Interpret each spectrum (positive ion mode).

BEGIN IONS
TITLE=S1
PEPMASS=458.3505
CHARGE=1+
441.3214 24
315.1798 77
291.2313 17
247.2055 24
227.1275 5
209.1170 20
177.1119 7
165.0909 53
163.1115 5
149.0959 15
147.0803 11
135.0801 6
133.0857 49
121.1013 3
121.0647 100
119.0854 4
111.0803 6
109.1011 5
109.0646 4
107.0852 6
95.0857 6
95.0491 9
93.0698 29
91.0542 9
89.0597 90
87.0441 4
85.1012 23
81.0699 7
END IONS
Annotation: Likely formula C25H44O6 ([M+NH4]+, ion C25H48NO6+). It comes off at 6.4 min.
Peak assignments: 441.3214 C25H45O6+; 315.1798 C16H27O6+; 247.2055 C17H27O+; 227.1275 C12H19O4+; 209.1170 C12H17O3+; 165.0909 C10H13O2+; 163.1115 C11H15O+; 149.0959 C10H13O+; 147.0803 C10H11O+; 121.0647 C8H9O+; 119.0854 C9H11+; 111.0803 C7H11O+; 109.1011 C8H13+; 107.0852 C8H11+; 95.0857 C7H11+; 95.0491 C6H7O+; 93.0698 C7H9+; 91.0542 C7H7+; 87.0441 C4H7O2+; 85.1012 C6H13+; 81.0699 C6H9+
Structure candidates for C25H44O6 [M+NH4]+, most likely first: 0.15 CCCCCCC(C)(C)c1ccc(OCCOCCOCCOCCOCCO)cc1; 0.12 CCCCCCCCCc1ccc(OCCOCCOCCOCCOCCO)cc1; 0.73 other

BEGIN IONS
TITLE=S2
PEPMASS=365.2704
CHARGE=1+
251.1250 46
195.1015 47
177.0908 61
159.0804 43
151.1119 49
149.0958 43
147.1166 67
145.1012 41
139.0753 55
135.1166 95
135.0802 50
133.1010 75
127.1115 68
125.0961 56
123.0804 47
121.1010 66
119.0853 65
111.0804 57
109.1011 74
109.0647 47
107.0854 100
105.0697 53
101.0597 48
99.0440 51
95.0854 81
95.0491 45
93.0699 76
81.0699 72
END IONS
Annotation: Best formula C22H36O4 as [M+H]+; not identified further. It comes off at 4.6 min.
Peak assignments: 195.1015 C11H15O3+; 177.0908 C11H13O2+; 159.0804 C11H11O+; 151.1119 C10H15O+; 149.0958 C10H13O+; 147.1166 C11H15+; 145.1012 C11H13+; 139.0753 C8H11O2+; 135.1166 C10H15+; 127.1115 C8H15O+; 119.0853 C9H11+; 111.0804 C7H11O+; 109.1011 C8H13+; 109.0647 C7H9O+; 107.0854 C8H11+; 105.0697 C8H9+; 101.0597 C5H9O2+; 99.0440 C5H7O2+; 95.0854 C7H11+; 95.0491 C6H7O+; 93.0699 C7H9+; 81.0699 C6H9+

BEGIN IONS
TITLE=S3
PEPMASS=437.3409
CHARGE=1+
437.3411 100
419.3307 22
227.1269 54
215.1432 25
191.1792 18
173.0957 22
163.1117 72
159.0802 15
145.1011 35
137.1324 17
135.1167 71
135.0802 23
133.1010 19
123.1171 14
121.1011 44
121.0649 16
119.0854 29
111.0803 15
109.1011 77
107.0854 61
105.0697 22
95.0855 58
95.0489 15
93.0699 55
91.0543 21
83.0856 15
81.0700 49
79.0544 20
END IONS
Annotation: Composition C30H45O2+; not identified further. It comes off at 6.0 min.
Peak assignments: 437.3411 C30H45O2+ precursor; 419.3307 C30H43O+; 215.1432 C15H19O+; 191.1792 C14H23+; 173.0957 C12H13O+; 163.1117 C11H15O+; 159.0802 C11H11O+; 145.1011 C11H13+; 137.1324 C10H17+; 135.1167 C10H15+; 123.1171 C9H15+; 121.0649 C8H9O+; 119.0854 C9H11+; 111.0803 C7H11O+; 109.1011 C8H13+; 107.0854 C8H11+; 105.0697 C8H9+; 95.0855 C7H11+; 95.0489 C6H7O+; 93.0699 C7H9+; 91.0543 C7H7+; 83.0856 C6H11+; 81.0700 C6H9+; 79.0544 C6H7+

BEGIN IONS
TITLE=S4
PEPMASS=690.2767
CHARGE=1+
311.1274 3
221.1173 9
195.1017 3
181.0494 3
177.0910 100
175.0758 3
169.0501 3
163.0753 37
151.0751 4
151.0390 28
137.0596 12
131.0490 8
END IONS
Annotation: Likely formula C34H40O14 ([M+NH4]+, ion C34H44NO14+). It comes off at 3.6 min.
Peak assignments: 221.1173 C13H17O3+; 177.0910 C11H13O2+; 163.0753 C10H11O2+; 151.0390 C8H7O3+; 137.0596 C8H9O2+; 131.0490 C9H7O+
Structure candidates for C34H40O14 [M+NH4]+, most likely first: 0.05 COc1cc(CC(CO)c2cc(C=CCO)cc(OC)c2OC2OC(COC(=O)c3ccc(O)c(OC)c3)C(O)C(O)C2O)ccc1O; 0.05 COc1cc(OC2OC(COC(=O)c3ccc(O)c(OC)c3)C(O)C(O)C2O)cc(C2Oc3c(OC)cc(CCCO)cc3C2CO)c1; 0.04 COc1cc(C(=O)OCC2OC(OCC3c4cc(CCCO)cc(OC)c4OC3c3ccc(O)c(OC)c3)C(O)C(O)C2O)ccc1O (in silico); 0.86 other

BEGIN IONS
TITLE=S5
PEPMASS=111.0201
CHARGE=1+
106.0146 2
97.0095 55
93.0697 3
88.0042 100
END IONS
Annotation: No confident match or formula. It comes off at 9.1 min.

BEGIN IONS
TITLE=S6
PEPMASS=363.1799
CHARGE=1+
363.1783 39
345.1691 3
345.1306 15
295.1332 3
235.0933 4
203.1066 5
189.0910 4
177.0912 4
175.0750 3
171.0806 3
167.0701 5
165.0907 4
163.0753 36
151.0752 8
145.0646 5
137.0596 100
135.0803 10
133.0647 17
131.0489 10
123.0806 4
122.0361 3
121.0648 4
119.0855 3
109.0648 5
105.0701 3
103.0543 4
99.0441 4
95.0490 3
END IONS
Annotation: Composition C20H27O6+; not identified further. It comes off at 3.0 min.
Peak assignments: 363.1783 C20H27O6+ precursor; 203.1066 C13H15O2+; 189.0910 C12H13O2+; 167.0701 C9H11O3+; 163.0753 C10H11O2+; 151.0752 C9H11O2+; 145.0646 C10H9O+; 137.0596 C8H9O2+; 133.0647 C9H9O+; 131.0489 C9H7O+; 121.0648 C8H9O+; 109.0648 C7H9O+

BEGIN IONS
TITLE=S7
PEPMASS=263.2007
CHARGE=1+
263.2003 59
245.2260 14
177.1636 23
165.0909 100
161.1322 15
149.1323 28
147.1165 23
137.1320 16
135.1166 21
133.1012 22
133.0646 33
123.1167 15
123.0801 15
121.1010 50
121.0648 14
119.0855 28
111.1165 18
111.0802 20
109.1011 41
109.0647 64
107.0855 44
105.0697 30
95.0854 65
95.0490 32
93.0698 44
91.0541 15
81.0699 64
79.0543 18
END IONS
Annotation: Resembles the [M+H]+ spectrum of b-Caryophyllene oxide (C=C1CCC2OC2(C)CCC2C1CC2(C)C, m/z 221.1900); the precursor differs by +C2H2O. 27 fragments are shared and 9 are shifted. Likely C17H26O2, observed as [M+H]+. Treat the relationship as a lead only. It comes off at 5.8 min.
Peak assignments: 263.2003 C17H27O2+ precursor; 177.1636 C13H21+; 165.0909 C10H13O2+; 161.1322 C12H17+; 149.1323 C11H17+; 147.1165 C11H15+; 137.1320 C10H17+; 135.1166 C10H15+; 133.0646 C9H9O+; 123.1167 C9H15+; 121.0648 C8H9O+; 119.0855 C9H11+; 111.0802 C7H11O+; 109.1011 C8H13+; 109.0647 C7H9O+; 107.0855 C8H11+; 105.0697 C8H9+; 95.0854 C7H11+; 95.0490 C6H7O+; 93.0698 C7H9+; 91.0541 C7H7+; 81.0699 C6H9+; 79.0543 C6H7+

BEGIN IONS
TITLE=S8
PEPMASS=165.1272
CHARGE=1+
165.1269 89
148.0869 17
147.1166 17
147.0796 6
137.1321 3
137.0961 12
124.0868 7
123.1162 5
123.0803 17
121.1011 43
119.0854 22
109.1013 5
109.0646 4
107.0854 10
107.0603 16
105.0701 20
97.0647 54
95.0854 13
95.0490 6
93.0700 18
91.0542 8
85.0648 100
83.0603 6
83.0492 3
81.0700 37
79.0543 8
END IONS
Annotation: Composition C11H17O+; not identified further. It comes off at 7.9 min.
Peak assignments: 165.1269 C11H17O+ precursor; 147.1166 C11H15+; 137.0961 C9H13O+; 123.1162 C9H15+; 119.0854 C9H11+; 109.1013 C8H13+; 107.0854 C8H11+; 105.0701 C8H9+; 97.0647 C6H9O+; 95.0854 C7H11+; 95.0490 C6H7O+; 93.0700 C7H9+; 91.0542 C7H7+; 85.0648 C5H9O+; 81.0700 C6H9+; 79.0543 C6H7+

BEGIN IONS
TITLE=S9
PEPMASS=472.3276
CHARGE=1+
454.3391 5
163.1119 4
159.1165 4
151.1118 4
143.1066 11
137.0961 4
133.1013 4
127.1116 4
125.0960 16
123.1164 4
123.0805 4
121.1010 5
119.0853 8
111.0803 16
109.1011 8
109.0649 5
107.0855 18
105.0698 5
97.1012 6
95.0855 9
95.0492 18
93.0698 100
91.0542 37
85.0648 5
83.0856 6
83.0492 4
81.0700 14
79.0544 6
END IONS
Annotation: Ion formula probably C25H46NO7+. It comes off at 5.9 min.
Peak assignments: 159.1165 C12H15+; 143.1066 C8H15O2+; 119.0853 C9H11+; 111.0803 C7H11O+; 109.1011 C8H13+; 109.0649 C7H9O+; 107.0855 C8H11+; 105.0698 C8H9+; 97.1012 C7H13+; 95.0855 C7H11+; 95.0492 C6H7O+; 93.0698 C7H9+; 91.0542 C7H7+; 85.0648 C5H9O+; 83.0856 C6H11+; 83.0492 C5H7O+; 81.0700 C6H9+; 79.0544 C6H7+

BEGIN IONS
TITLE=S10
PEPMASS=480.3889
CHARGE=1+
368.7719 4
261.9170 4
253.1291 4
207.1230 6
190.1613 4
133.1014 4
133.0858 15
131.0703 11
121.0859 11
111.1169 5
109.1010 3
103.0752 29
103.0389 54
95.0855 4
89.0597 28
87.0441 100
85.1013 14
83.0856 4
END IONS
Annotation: Likely formula C25H50O7 ([M+NH4]+, ion C25H54NO7+). Likely class: Carboxylic acids and derivatives. It comes off at 7.5 min.
Peak assignments: 253.1291 C10H21O7+; 207.1230 C9H19O5+; 131.0703 C6H11O3+; 111.1169 C8H15+; 103.0752 C5H11O2+; 103.0389 C4H7O3+; 87.0441 C4H7O2+; 85.1013 C6H13+; 83.0856 C6H11+
Structure candidates for C25H50O7 [M+NH4]+, most likely first: 0.08 CCCCCCCCCCCCCCCOCCOCCOCCOCCOCC(=O)O; 0.03 CCCCCCCCCCCCCCCOC(=O)COCCOCCOCCOCCO (in silico); 0.03 CCCCCCCCCCCCCOCCOCCOCCOCCOCCC(=O)OC; 0.03 CCCCCCCCCCCCCOCCOCCOCCOCCOCCOC(C)=O; 0.83 other

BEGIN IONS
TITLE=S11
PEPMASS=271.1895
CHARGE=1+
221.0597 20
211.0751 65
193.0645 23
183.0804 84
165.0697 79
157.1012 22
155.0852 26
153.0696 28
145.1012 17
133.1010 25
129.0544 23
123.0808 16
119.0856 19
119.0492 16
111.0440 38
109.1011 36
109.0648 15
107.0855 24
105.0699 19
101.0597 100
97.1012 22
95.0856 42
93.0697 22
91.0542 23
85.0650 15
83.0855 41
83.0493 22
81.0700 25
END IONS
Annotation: Composition C15H27O4+; not identified further. It comes off at 4.4 min.
Peak assignments: 157.1012 C12H13+; 155.0852 C12H11+; 145.1012 C11H13+; 129.0544 C6H9O3+; 119.0856 C9H11+; 119.0492 C8H7O+; 111.0440 C6H7O2+; 109.1011 C8H13+; 109.0648 C7H9O+; 107.0855 C8H11+; 105.0699 C8H9+; 101.0597 C5H9O2+; 97.1012 C7H13+; 95.0856 C7H11+; 93.0697 C7H9+; 91.0542 C7H7+; 85.0650 C5H9O+; 83.0855 C6H11+; 83.0493 C5H7O+; 81.0700 C6H9+
Structure candidates for C15H26O4 [M+H]+, most likely first: 0.13 6-[(Z)-non-3-enoxy]-6-oxohexanoic acid, CCCCCC=CCCOC(=O)CCCCC(=O)O; 0.87 other

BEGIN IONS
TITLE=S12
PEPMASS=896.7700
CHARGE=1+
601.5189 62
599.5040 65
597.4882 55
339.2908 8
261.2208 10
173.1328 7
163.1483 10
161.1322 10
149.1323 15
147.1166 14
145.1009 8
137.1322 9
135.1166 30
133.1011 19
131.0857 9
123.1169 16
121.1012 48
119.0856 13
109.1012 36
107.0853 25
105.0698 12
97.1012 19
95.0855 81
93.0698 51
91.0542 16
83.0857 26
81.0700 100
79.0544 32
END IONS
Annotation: Lipid: TG 54:6 (C57H98O6, [M+NH4]+). Sum composition; the individual chains are not resolved. It comes off at 9.5 min.
Peak assignments: 601.5189 C39H69O4+; 599.5040 C39H67O4+; 597.4882 C39H65O4+; 339.2908 C21H39O3+; 261.2208 C18H29O+; 173.1328 C13H17+; 163.1483 C12H19+; 161.1322 C12H17+; 149.1323 C11H17+; 147.1166 C11H15+; 145.1009 C11H13+; 137.1322 C10H17+; 135.1166 C10H15+; 131.0857 C10H11+; 123.1169 C9H15+; 119.0856 C9H11+; 109.1012 C8H13+; 107.0853 C8H11+; 105.0698 C8H9+; 97.1012 C7H13+; 95.0855 C7H11+; 93.0698 C7H9+; 91.0542 C7H7+; 83.0857 C6H11+; 81.0700 C6H9+; 79.0544 C6H7+

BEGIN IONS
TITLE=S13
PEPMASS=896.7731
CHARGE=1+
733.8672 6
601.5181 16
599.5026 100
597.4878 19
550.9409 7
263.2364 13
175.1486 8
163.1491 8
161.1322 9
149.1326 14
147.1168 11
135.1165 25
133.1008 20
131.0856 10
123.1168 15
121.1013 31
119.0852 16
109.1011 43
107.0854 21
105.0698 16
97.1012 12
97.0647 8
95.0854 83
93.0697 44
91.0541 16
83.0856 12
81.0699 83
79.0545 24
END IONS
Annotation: [M+NH4]+ of TG 54:6, C57H98O6 (rule-based lipid annotation). It comes off at 9.0 min.
Peak assignments: 601.5181 C39H69O4+; 599.5026 C39H67O4+; 597.4878 C39H65O4+; 263.2364 C18H31O+; 175.1486 C13H19+; 161.1322 C12H17+; 149.1326 C11H17+; 147.1168 C11H15+; 135.1165 C10H15+; 131.0856 C10H11+; 123.1168 C9H15+; 119.0852 C9H11+; 109.1011 C8H13+; 107.0854 C8H11+; 105.0698 C8H9+; 97.1012 C7H13+; 97.0647 C6H9O+; 95.0854 C7H11+; 93.0697 C7H9+; 91.0541 C7H7+; 83.0856 C6H11+; 81.0699 C6H9+; 79.0545 C6H7+

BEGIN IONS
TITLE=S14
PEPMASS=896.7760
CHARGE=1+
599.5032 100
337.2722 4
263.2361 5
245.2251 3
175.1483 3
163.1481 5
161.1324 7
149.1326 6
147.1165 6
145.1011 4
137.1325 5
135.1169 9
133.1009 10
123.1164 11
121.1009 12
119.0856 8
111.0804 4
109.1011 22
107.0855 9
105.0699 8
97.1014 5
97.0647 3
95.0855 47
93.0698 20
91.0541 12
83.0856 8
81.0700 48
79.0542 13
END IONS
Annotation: Likely formula C57H98O6 ([M+NH4]+, ion C57H102NO6+). Likely class: Glycerolipids. It comes off at 8.7 min.
Peak assignments: 599.5032 C39H67O4+; 337.2722 C21H37O3+; 263.2361 C18H31O+; 163.1481 C12H19+; 161.1324 C12H17+; 149.1326 C11H17+; 147.1165 C11H15+; 145.1011 C11H13+; 137.1325 C10H17+; 135.1169 C10H15+; 123.1164 C9H15+; 119.0856 C9H11+; 111.0804 C7H11O+; 109.1011 C8H13+; 107.0855 C8H11+; 105.0699 C8H9+; 97.1014 C7H13+; 95.0855 C7H11+; 93.0698 C7H9+; 91.0541 C7H7+; 83.0856 C6H11+; 81.0700 C6H9+; 79.0542 C6H7+

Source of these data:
Species named by the depositors: Homo sapiens
Instrument: Q Exactive
Sample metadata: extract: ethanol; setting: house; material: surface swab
Study: Homechem LCMS data
